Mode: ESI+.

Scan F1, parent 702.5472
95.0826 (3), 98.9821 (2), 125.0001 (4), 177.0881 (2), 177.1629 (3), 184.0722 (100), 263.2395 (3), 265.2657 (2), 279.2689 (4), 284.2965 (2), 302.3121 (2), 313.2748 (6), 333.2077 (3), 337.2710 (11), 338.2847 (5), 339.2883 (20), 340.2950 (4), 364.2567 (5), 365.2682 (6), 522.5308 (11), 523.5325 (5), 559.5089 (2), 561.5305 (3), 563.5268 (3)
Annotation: Composition C39H77NO7P+; not identified further. Likely class: Glycerophospholipids. Observed at 693 s.
Peak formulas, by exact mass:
  364.2567 = C18H39NO4P+
  339.2883 = C21H39O3+
  337.2710 = C21H37O3+

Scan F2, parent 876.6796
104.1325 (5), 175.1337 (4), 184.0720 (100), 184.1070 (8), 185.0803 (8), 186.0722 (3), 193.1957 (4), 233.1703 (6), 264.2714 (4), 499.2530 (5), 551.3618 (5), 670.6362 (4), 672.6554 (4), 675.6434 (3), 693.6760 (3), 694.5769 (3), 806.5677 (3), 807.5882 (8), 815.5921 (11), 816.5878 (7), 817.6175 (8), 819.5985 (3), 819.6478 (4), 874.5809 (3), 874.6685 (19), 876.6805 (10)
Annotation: ether phosphatidylcholine; PC O-44:6; C52H94NO7P; [M+H]+. Only the total of carbons and double bonds is known. Observed at 677 s.
Peak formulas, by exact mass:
  876.6805 = C52H95NO7P+ (precursor)
  185.0803 = C9H13O4+

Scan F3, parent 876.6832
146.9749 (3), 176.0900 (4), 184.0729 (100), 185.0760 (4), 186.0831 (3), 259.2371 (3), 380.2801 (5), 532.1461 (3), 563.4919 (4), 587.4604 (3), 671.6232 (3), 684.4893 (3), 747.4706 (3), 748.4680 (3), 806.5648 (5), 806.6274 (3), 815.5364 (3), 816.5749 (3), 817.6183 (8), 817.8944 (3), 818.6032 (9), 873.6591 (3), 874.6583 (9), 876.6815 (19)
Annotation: Level 3: PC O-44:6 | C52H94NO7P | [M+H]+. Observed at 666 s.
Peak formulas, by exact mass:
  876.6815 = C52H95NO7P+ (precursor)
  818.6032 = C48H85NO7P+ (C4H10 lost)

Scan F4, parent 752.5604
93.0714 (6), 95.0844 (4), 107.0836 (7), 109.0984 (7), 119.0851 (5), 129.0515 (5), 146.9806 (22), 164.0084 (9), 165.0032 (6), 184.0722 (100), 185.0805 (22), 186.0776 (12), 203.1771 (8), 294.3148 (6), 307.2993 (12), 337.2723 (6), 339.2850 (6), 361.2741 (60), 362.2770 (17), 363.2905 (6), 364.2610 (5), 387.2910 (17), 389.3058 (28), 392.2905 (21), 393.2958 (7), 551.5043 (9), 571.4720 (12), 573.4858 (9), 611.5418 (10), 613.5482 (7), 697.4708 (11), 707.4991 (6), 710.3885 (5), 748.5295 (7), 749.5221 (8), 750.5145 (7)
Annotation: Composition C43H79NO7P+; not identified further. Likely class: Glycerophospholipids. Observed at 676 s.
Peak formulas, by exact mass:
  707.4991 = C41H72O7P+ (C2H7N lost)
  613.5482 = C41H73O3+ (C2H6NO4P lost)
  571.4720 = C40H61NO+•
  389.3058 = C28H39N+•
  387.2910 = C28H37N+•
  364.2610 = C25H34NO+
  361.2741 = C26H35N+•
  339.2850 = C21H39O3+
  337.2723 = C21H37O3+
  294.3148 = C20H40N+
  203.1771 = C15H23+
  119.0851 = C9H11+

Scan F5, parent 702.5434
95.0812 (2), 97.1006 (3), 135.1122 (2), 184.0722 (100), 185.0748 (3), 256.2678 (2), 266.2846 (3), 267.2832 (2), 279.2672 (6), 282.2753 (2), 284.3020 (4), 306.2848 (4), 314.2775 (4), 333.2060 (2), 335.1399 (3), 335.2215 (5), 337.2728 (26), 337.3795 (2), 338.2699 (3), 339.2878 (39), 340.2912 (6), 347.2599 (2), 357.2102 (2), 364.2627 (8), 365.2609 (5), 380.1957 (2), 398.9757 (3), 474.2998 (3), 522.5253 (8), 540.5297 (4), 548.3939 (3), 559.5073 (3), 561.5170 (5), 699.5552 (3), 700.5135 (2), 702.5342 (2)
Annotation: Composition C39H77NO7P+; not identified further. Likely class: Glycerophospholipids. Observed at 694 s.
Peak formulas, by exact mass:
  702.5342 = C39H77NO7P+ (precursor)
  561.5170 = C37H69O3+ (C2H8NO4P lost)
  364.2627 = C25H34NO+
  339.2878 = C21H39O3+
  337.2728 = C21H37O3+
  279.2672 = C19H35O+

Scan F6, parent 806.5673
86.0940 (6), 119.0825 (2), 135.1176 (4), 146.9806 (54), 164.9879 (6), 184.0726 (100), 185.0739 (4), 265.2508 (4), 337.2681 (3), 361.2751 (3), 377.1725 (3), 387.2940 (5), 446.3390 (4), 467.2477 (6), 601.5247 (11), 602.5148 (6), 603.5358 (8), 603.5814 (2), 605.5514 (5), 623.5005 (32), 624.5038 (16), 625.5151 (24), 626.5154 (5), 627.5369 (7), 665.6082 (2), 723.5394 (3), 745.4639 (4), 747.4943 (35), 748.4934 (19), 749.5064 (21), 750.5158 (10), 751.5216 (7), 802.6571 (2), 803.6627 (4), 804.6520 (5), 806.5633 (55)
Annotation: C46H81NO8P+; most likely C46H80NO8P as [M+H]+. No structure assigned. Likely class: Glycerophospholipids. Observed at 659 s.
Peak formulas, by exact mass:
  806.5633 = C46H81NO8P+ (precursor)
  751.5216 = C43H76O8P+ (C3H5N lost)
  749.5064 = C43H74O8P+ (C3H7N lost)
  747.4943 = C43H72O8P+ (C3H9N lost)
  623.5005 = C41H67O4+ (C5H14NO4P lost)
  601.5247 = C36H74O4P+

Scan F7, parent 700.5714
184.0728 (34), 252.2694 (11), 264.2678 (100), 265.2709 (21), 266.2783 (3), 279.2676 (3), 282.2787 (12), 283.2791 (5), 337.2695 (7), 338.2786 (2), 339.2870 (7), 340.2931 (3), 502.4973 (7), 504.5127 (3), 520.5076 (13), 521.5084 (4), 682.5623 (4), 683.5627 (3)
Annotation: Lipid: HexCer 18:1;O2/16:0 (C40H77NO8, [M+H]+). Double-bond positions are not determined. Observed at 666 s.
Peak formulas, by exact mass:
  520.5076 = C34H66NO2+ (C6H12O6 lost)
  339.2870 = C21H39O3+
  337.2695 = C21H37O3+
  264.2678 = C18H34N+

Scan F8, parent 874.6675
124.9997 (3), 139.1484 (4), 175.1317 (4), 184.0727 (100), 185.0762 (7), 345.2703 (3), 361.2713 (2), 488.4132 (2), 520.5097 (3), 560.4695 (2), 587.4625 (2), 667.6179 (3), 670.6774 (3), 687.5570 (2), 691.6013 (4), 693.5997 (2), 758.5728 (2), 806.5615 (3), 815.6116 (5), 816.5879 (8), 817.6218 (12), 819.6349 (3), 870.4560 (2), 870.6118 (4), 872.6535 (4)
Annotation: [M+H]+ of PC O-44:7, C52H92NO7P (rule-based lipid annotation). Observed at 645 s.
Peak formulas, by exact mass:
  816.5879 = C48H83NO7P+ (C4H10 lost)
  175.1317 = C9H19O3+

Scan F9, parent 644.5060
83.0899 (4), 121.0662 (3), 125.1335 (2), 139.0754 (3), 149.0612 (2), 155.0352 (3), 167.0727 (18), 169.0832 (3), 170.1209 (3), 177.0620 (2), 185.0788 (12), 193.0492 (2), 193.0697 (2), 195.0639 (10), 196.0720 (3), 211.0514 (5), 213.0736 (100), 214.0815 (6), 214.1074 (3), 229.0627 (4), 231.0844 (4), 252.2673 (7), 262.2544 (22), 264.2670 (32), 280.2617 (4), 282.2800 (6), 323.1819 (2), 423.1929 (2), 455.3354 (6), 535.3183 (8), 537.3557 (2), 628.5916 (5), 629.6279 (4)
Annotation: Lipid: HexCer 18:1;O2/12:0 (C36H69NO8, [M+H]+). Double-bond positions are not determined. Observed at 672 s.
Peak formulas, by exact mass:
  455.3354 = C26H47O6+ (C10H23NO2 lost)
  264.2670 = C18H34N+
  252.2673 = C17H34N+
  213.0736 = C10H13O5+
  195.0639 = C10H11O4+
  185.0788 = C9H13O4+

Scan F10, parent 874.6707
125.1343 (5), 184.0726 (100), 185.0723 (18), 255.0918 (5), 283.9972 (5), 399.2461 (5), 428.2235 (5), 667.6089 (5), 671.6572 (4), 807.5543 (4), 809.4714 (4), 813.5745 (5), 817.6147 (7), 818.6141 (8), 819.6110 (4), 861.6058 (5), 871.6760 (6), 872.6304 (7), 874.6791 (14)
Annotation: Level 3: PC O-44:7 | C52H92NO7P | [M+H]+. Only the total of carbons and double bonds is known. Observed at 668 s.
Peak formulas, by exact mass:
  399.2461 = C18H40O7P+

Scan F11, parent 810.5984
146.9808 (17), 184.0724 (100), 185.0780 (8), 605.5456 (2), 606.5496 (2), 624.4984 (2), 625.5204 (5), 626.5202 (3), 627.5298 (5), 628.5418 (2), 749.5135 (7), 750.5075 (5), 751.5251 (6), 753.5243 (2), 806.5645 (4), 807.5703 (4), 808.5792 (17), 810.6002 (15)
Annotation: C46H85NO8P+; most likely C46H84NO8P as [M+H]+. No structure assigned. Likely class: Glycerophospholipids. Observed at 687 s.
Peak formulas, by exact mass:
  810.6002 = C46H85NO8P+ (precursor)
  751.5251 = C43H76O8P+ (C3H9N lost)
  627.5298 = C41H71O4+ (C5H14NO4P lost)

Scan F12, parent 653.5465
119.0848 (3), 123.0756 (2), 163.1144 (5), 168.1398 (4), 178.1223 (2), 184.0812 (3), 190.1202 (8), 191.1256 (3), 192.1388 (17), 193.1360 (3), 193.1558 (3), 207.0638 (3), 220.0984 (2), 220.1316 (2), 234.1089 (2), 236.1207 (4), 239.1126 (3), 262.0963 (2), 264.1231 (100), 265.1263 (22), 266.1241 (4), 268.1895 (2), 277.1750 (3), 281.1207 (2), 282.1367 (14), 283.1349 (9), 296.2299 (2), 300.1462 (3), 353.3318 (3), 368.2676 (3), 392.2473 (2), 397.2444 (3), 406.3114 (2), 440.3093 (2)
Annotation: No confident match or formula. Observed at 688 s.

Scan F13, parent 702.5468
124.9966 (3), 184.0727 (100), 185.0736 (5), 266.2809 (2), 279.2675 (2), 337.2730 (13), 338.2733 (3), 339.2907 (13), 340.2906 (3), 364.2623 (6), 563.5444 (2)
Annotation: Composition C39H77NO7P+; not identified further. Likely class: Glycerophospholipids. Observed at 661 s.
Peak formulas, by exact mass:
  364.2623 = C25H34NO+
  339.2907 = C24H37N+•
  337.2730 = C21H37O3+

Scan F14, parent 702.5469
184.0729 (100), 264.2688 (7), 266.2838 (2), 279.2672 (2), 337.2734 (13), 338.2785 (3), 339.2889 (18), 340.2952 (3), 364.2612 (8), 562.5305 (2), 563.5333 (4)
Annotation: Composition C39H77NO7P+; not identified further. Likely class: Glycerophospholipids. Observed at 662 s.
Peak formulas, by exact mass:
  364.2612 = C25H34NO+
  339.2889 = C24H37N+•
  337.2734 = C24H35N+•

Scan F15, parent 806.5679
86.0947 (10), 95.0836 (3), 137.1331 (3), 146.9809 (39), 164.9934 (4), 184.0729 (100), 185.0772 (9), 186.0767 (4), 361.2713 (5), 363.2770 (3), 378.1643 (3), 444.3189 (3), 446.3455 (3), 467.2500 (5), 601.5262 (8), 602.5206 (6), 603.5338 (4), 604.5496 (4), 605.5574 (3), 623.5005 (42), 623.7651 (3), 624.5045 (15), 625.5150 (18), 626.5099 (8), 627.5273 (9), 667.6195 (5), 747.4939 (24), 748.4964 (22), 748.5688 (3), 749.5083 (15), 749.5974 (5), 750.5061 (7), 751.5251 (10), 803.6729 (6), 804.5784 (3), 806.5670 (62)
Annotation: C46H81NO8P+; most likely C46H80NO8P as [M+H]+. No structure assigned. Likely class: Glycerophospholipids. Observed at 661 s.
Peak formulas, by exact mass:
  806.5670 = C46H81NO8P+ (precursor)
  749.5083 = C43H74O8P+ (C3H7N lost)
  748.4964 = C43H73O8P+•
  747.4939 = C43H72O8P+ (C3H9N lost)
  627.5273 = C41H71O4+ (C5H10NO4P lost)
  623.5005 = C41H67O4+ (C5H14NO4P lost)
  602.5206 = C35H73NO4P+
  601.5262 = C36H74O4P+
  467.2500 = C25H40O6P+
  361.2713 = C23H37O3+

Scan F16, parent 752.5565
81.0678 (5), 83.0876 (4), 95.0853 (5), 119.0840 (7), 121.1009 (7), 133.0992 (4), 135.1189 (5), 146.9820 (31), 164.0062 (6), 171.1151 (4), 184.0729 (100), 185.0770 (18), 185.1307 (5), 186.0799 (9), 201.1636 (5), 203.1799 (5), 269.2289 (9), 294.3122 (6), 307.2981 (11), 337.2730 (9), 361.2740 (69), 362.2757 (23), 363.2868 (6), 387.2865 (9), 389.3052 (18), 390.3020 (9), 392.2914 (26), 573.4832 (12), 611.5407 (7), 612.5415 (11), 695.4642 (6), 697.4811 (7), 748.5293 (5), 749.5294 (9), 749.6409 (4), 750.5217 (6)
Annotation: Composition C43H79NO7P+; not identified further. Likely class: Glycerophospholipids. Observed at 674 s.
Peak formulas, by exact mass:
  612.5415 = C37H75NO3P+ (C6H4O4 lost)
  573.4832 = C37H65O4+ (C6H14NO3P lost)
  389.3052 = C28H39N+•
  387.2865 = C25H39O3+
  363.2868 = C23H39O3+
  361.2740 = C26H35N+•
  307.2981 = C21H39O+
  294.3122 = C20H40N+
  185.1307 = C14H17+
  171.1151 = C13H15+
  121.1009 = C9H13+
  119.0840 = C9H11+
  95.0853 = C7H11+

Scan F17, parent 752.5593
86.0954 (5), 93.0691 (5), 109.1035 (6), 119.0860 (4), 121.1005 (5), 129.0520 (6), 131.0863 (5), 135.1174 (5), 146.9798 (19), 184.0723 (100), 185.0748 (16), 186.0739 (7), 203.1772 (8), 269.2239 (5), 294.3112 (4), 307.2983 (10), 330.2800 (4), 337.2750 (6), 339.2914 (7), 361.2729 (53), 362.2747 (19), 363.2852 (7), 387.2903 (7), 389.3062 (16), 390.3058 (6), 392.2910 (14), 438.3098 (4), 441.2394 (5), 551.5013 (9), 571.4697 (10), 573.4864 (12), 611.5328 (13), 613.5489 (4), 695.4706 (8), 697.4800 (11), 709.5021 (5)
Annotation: Composition C43H79NO7P+; not identified further. Likely class: Glycerophospholipids. Observed at 645 s.
Peak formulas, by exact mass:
  613.5489 = C41H73O3+ (C2H6NO4P lost)
  611.5328 = C41H71O3+ (C2H8NO4P lost)
  571.4697 = C37H63O4+ (C6H16NO3P lost)
  551.5013 = C35H67O4+
  389.3062 = C28H39N+•
  363.2852 = C23H39O3+
  307.2983 = C21H39O+
  269.2239 = C20H29+
  203.1772 = C15H23+
  121.1005 = C9H13+
  93.0691 = C7H9+
  86.0954 = C5H12N+

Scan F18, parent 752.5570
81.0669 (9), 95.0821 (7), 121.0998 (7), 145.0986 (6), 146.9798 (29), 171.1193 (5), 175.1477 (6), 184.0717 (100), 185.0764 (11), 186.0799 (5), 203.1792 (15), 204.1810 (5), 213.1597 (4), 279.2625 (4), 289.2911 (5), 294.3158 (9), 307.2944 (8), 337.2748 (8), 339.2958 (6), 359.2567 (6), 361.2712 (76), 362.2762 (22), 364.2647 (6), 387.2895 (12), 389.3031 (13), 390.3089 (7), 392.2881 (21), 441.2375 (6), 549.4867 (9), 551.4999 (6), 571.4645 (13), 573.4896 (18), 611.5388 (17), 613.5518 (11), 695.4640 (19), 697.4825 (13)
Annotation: Composition C43H79NO7P+; not identified further. Likely class: Glycerophospholipids. Observed at 643 s.
Peak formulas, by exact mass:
  613.5518 = C41H73O3+ (C2H6NO4P lost)
  551.4999 = C35H67O4+
  441.2375 = C23H38O6P+
  392.2881 = C20H43NO4P+
  389.3031 = C25H41O3+
  387.2895 = C28H37N+•
  361.2712 = C23H37O3+
  359.2567 = C23H35O3+
  175.1477 = C13H19+
  121.0998 = C9H13+

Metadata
Sample origin: Homo sapiens
Acquired on: maXis
Study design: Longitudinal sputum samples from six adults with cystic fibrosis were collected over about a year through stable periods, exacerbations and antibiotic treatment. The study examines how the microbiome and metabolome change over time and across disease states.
Sample metadata: method: Bruker maXis Impact II, C18 reversed-phase LC-MS/MS; extract: ethyl acetate and methanol; material: sputum; clinical group: cystic fibrosis
Data set: Longitudinal CF Sputum Samples
